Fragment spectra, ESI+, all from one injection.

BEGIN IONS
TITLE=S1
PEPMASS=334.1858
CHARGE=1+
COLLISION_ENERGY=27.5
79.055 448 C6H7+
81.070 308 C6H9+
85.065 330 C5H9O+
91.055 545 C7H7+
93.070 480 C7H9+
95.086 724 C7H11+
97.065 367 C6H9O+
105.070 540 C8H9+
107.049 426 C7H7O+
107.086 648 C8H11+
119.049 999 C8H7O+
119.086 386 C9H11+
121.065 376 C8H9O+
123.080 429 C8H11O+
131.085 317 C10H11+
133.101 499 C10H13+
161.096 393 C11H13O+
167.070 587 C9H11O3+
END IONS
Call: Best ion formula, uncertain: C15H28NO7+. (p = 0.52).

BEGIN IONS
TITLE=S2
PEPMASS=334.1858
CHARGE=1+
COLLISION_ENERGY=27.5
67.055 140 C5H7+
69.070 20
71.050 392 C4H7O+
81.070 40 C6H9+
85.029 53 C4H5O2+
85.065 999 C5H9O+
91.054 40 C7H7+
93.070 116 C7H9+
95.049 39
95.086 73 C7H11+
99.044 20
105.070 27
107.086 24
109.065 24
109.101 51 C8H13+
119.086 44 C9H11+
137.096 72 C9H13O+
155.106 40 C9H15O2+
END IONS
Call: Best ion formula, uncertain: C15H28NO7+. (p = 0.69).

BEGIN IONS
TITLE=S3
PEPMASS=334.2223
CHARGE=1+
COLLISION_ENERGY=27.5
55.055 234 C4H7+
67.055 410 C5H7+
69.070 221 C5H9+
79.055 562 C6H7+
81.070 663 C6H9+
91.055 963 C7H7+
93.070 999 C7H9+
95.049 766 C6H7O+
95.086 261 C7H11+
105.070 999 C8H9+
107.086 670 C8H11+
109.101 182 C8H13+
117.070 373 C9H9+
119.086 850 C9H11+
121.101 196 C9H13+
131.085 338 C10H11+
133.101 516 C10H13+
145.101 284 C11H13+
END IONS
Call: Ion C16H32NO6+, likely [M+NH4]+ of C16H28O6; structure open. (p = 0.99).

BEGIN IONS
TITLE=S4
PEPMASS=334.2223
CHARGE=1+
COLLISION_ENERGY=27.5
55.055 395 C4H7+
67.055 519 C5H7+
69.071 172 C5H9+
71.050 326 C4H7O+
79.055 610 C6H7+
81.070 999 C6H9+
83.050 181 C5H7O+
91.055 646 C7H7+
93.070 625 C7H9+
95.049 293 C6H7O+
95.086 623 C7H11+
97.065 160 C6H9O+
105.070 611 C8H9+
107.086 598 C8H11+
109.065 339 C7H9O+
119.086 317 C9H11+
131.085 170 C10H11+
133.101 194 C10H13+
END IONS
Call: Ion C16H32NO6+, likely [M+NH4]+ of C16H28O6; structure open. (p = 0.99).

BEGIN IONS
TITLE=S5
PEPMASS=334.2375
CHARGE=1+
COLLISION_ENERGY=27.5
55.055 139 C4H7+
57.071 200 C4H9+
69.071 102 C5H9+
74.097 128
79.055 177 C6H7+
85.065 999 C5H9O+
91.055 290 C7H7+
93.070 926 C7H9+
105.070 302 C8H9+
107.049 393 C7H7O+
107.086 743 C8H11+
133.065 199 C9H9O+
135.117 361 C10H15+
137.060 435 C8H9O2+
162.067 122 C10H10O2+•
165.091 385 C10H13O2+
222.148 217 C13H20NO2+
278.212 132 C17H28NO2+
END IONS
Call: Ion formula C20H32NO3+; adduct and structure open. (p = 1.00).

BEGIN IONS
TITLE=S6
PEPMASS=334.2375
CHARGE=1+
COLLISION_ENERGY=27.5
55.055 117 C4H7+
57.071 45 C4H9+
67.055 70 C5H7+
69.071 76 C5H9+
70.066 68
79.055 116 C6H7+
83.086 68 C6H11+
85.065 999 C5H9O+
91.055 226 C7H7+
93.070 808 C7H9+
95.050 50 C6H7O+
105.070 120 C8H9+
107.086 669 C8H11+
109.102 52 C8H13+
119.086 46 C9H11+
135.117 341 C10H15+
175.075 65 C11H11O2+
177.090 60 C11H13O2+
END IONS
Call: Ion C20H32NO3+, likely [M+NH4]+ of C20H28O3; structure open. (p = 0.99).

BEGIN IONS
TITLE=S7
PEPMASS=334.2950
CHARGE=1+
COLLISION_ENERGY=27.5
56.050 74 C3H6N+
57.071 101 C4H9+
58.066 121 C3H8N+
60.045 25
71.086 33 C5H11+
72.081 50 C4H10N+
74.061 70 C3H8NO+
86.061 68 C4H8NO+
88.076 670 C4H10NO+
104.071 59 C4H10NO2+
131.049 28
132.102 183 C6H14NO2+
162.113 40 C7H16NO3+
166.107 35 C6H16NO4+
242.247 539 C15H32NO+
286.274 177 C17H36NO2+
316.284 27
334.295 999 precursor
END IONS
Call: Ion formula C18H40NO4+; adduct and structure open. Class: Organonitrogen compounds. (p = 0.99).

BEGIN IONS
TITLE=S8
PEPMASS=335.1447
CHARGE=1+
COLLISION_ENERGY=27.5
61.029 35
65.039 44 C5H5+
67.055 999 C5H7+
69.034 57 C4H5O+
81.034 21
85.029 188 C4H5O2+
95.050 480 C6H7O+
97.029 55 C5H5O2+
109.029 21
127.039 23
137.060 35
138.055 315 C7H8NO2+
156.065 400 C7H10NO3+
END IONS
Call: Ion C13H23N2O8+, likely [M+NH4]+ of C13H19NO8; structure open. (p = 0.98).

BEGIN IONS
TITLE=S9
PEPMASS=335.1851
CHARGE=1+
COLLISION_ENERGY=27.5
67.055 80 C5H7+
69.071 36
79.055 74 C6H7+
81.070 187 C6H9+
83.050 47 C5H7O+
91.055 63 C7H7+
93.070 88 C7H9+
95.049 41 C6H7O+
95.086 48 C7H11+
103.055 495 C8H7+
105.070 79 C8H9+
107.086 96 C8H11+
109.102 63 C8H13+
121.102 37
123.117 69 C9H15+
131.049 999 C9H7O+
133.101 42 C10H13+
151.112 53 C10H15O+
END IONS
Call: Ion formula C19H27O5+; adduct and structure open. (p = 1.00).

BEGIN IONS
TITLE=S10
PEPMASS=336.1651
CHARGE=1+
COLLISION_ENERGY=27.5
61.029 241 C2H5O2+
69.034 42 C4H5O+
70.066 54
79.055 483 C6H7+
85.029 125 C4H5O2+
91.055 27
93.070 289 C7H9+
97.029 159 C5H5O2+
97.065 211 C6H9O+
111.044 63 C6H7O2+
112.076 38
121.065 101 C8H9O+
137.059 31
139.039 42 C7H7O3+
139.075 999 C8H11O2+
157.050 156 C7H9O4+
157.086 570 C8H13O3+
158.082 30
END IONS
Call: Ion formula C14H26NO8+; adduct and structure open. (p = 1.00).

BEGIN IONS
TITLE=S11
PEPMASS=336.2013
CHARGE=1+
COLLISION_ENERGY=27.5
61.029 71 C2H5O2+
69.034 122 C4H5O+
69.071 346 C5H9+
71.050 999 C4H7O+
79.055 146 C6H7+
81.070 115 C6H9+
85.029 687 C4H5O2+
91.055 151 C7H7+
93.070 719 C7H9+
95.049 77 C6H7O+
95.086 84 C7H11+
97.029 157 C5H5O2+
97.065 64 C6H9O+
105.070 93 C8H9+
121.101 504 C9H13+
127.039 124 C6H7O3+
145.049 163 C6H9O4+
163.060 132 C6H11O5+
END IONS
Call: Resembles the [M+NH4]+ spectrum of 2-[(2E)-4-hydroxy-3,7-dimethylocta-2,6-dienoxy]-6-(hydroxymethyl)oxane-3,4,5-triol (CC(C)=CCC(O)C(C)=CCOC1OC(CO)C(O)C(O)C1O, m/z 350.2173); the precursor differs by -CH2. That gives C15H26O7 ([M+NH4]+). The formula is firmer than the structure.

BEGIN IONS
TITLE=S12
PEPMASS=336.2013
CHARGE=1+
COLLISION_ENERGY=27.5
55.055 93 C4H7+
67.055 78 C5H7+
69.034 67 C4H5O+
69.071 118 C5H9+
71.050 134 C4H7O+
79.055 267 C6H7+
81.070 514 C6H9+
83.050 146 C5H7O+
85.029 72 C4H5O2+
91.055 85 C7H7+
93.070 597 C7H9+
95.050 79 C6H7O+
95.086 221 C7H11+
97.065 100 C6H9O+
105.070 104 C8H9+
107.086 67 C8H11+
121.101 999 C9H13+
139.112 532 C9H15O+
END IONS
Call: Level 3: related to the [M+NH4]+ ion of 2-[(2E)-4-hydroxy-3,7-dimethylocta-2,6-dienoxy]-6-(hydroxymethyl)oxane-3,4,5-triol, CC(C)=CCC(O)C(C)=CCOC1OC(CO)C(O)C(O)C1O, with -CH2 (-14.0157 Da). So [M+NH4]+ of C15H26O7. Suggests one CH2 fewer (demethylated form or lower homolog). The link is tentative.

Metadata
Study organism: Illicium henryi
Mass spectrometer: Q Exactive
Dataset: Reference metabolome of Illicium henryi, several tissues, redundant spectra removed
